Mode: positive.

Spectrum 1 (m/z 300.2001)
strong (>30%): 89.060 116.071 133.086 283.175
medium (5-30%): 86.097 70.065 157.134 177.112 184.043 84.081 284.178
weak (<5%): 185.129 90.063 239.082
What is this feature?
The ion is C12H30NO7+. Class: Organooxygen compounds. Estimated probability 1.00. RT 1.6 min.

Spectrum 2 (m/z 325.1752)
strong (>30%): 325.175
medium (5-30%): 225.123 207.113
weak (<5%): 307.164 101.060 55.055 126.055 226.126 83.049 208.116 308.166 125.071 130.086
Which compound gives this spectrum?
Tentative composition C16H25N2O5+. Estimated probability 0.80. RT 2.0 min.

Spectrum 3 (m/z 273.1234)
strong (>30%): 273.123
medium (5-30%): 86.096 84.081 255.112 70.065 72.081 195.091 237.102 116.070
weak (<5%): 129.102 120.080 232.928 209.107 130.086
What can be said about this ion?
Likely formula C15H16N2O3 ([M+H]+, ion C15H17N2O3+). Estimated probability 0.93. RT 1.9 min.
Structure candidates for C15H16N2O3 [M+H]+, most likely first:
- 4-(9H-Pyrido[3,4-b]indol-1-yl)-1,2,4-butanetriol, OCC(O)CC(O)c1nccc2c1[nH]c1ccccc12: 28%
- other: 72%

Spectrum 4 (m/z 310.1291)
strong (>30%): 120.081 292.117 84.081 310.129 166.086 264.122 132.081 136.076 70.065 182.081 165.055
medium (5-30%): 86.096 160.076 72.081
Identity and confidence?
Level 4: C15H20NO6+. RT 0.6 min.

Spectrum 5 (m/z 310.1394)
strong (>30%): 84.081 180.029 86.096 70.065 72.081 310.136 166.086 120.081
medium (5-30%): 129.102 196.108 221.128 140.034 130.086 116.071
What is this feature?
Likely formula C14H19N3O5 ([M+H]+, ion C14H20N3O5+). Estimated probability 0.93. RT 1.2 min.
Structure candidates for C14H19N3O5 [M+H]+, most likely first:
- Ser-Gly-Phe, NC(CO)C(=O)NCC(=O)NC(Cc1ccccc1)C(=O)O: 10%
- other: 90%

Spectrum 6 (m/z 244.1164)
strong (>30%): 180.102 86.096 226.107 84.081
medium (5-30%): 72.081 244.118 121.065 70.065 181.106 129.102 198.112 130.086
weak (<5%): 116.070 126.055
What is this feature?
Likely formula C11H17NO5 ([M+H]+, ion C11H18NO5+). Class: Carboxylic acids and derivatives. Estimated probability 0.82. RT 1.3 min.
Structure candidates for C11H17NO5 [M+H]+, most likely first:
- CC(C)C(NC(=O)CC=CCC(=O)O)C(=O)O (in silico): 16%
- other: 84%

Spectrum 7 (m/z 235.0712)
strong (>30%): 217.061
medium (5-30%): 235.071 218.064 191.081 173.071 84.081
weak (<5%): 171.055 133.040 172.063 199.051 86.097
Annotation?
Likely formula C11H10N2O4 ([M+H]+, ion C11H11N2O4+). Estimated probability 0.79. RT 2.1 min.

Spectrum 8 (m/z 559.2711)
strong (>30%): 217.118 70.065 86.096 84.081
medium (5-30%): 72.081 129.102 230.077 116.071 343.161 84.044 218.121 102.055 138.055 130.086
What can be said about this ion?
Likely formula C23H38N6O10 ([M+H]+, ion C23H39N6O10+). Class: Polypeptides. Estimated probability 0.98. RT 1.7 min.

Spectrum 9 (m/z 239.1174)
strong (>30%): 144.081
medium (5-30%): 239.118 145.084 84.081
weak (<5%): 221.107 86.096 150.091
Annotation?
Tentative composition C15H15N2O+. Estimated probability 0.62. RT 2.1 min.
Structure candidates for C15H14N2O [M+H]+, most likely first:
- O=c1ccccn1CCc1c[nH]c2ccccc12 (in silico): 11%
- 1-[2-(1H-indol-3-yl)ethyl]pyrrole-2-carbaldehyde, O=Cc1cccn1CCc1c[nH]c2ccccc12: 5%
- other: 84%

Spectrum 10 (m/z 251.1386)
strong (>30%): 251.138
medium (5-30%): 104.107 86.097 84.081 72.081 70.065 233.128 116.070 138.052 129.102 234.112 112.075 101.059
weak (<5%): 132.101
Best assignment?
Tentative composition C13H19N2O3+. Another ion of the same compound would help confirm this. Estimated probability 0.70. RT 0.8 min.

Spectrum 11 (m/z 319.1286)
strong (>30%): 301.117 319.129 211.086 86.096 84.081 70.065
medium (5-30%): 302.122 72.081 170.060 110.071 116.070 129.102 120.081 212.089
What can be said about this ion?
Likely formula C16H18N2O5 ([M+H]+, ion C16H19N2O5+). Estimated probability 0.78. RT 1.5 min.
Structure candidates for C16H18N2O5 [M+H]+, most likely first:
- 1-(9H-pyrido[3,4-b]indol-1-yl)pentane-1,2,3,4,5-pentol, OCC(O)C(O)C(O)C(O)c1nccc2c1[nH]c1ccccc12 (in silico): 11%
- OCc1cc2c([nH]c3ccccc32)c(C(O)C(O)C(O)CO)n1: 6%
- 1-(1H-perimidin-2-yl)pentane-1,2,3,4,5-pentol, OCC(O)C(O)C(O)C(O)C1=Nc2cccc3cccc(c23)N1: 4%
- other: 79%

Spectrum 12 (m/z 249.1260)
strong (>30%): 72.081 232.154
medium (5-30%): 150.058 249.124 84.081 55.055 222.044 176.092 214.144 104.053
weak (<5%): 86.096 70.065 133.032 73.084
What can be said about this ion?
Likely formula C10H20N2O3S ([M+H]+, ion C10H21N2O3S+). Class: Carboxylic acids and derivatives. Estimated probability 0.99. RT 0.6 min.
Structure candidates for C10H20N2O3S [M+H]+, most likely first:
- CSCCC(NC(=O)C(N)C(C)C)C(=O)O: 19%
- other: 81%

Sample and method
Organism or sample type: Mus musculus
Acquired on: Q Exactive
Strain: C57BL/6N
Method: C18 UHPLC, Q Exactive, positive mode
Material: feces
Project: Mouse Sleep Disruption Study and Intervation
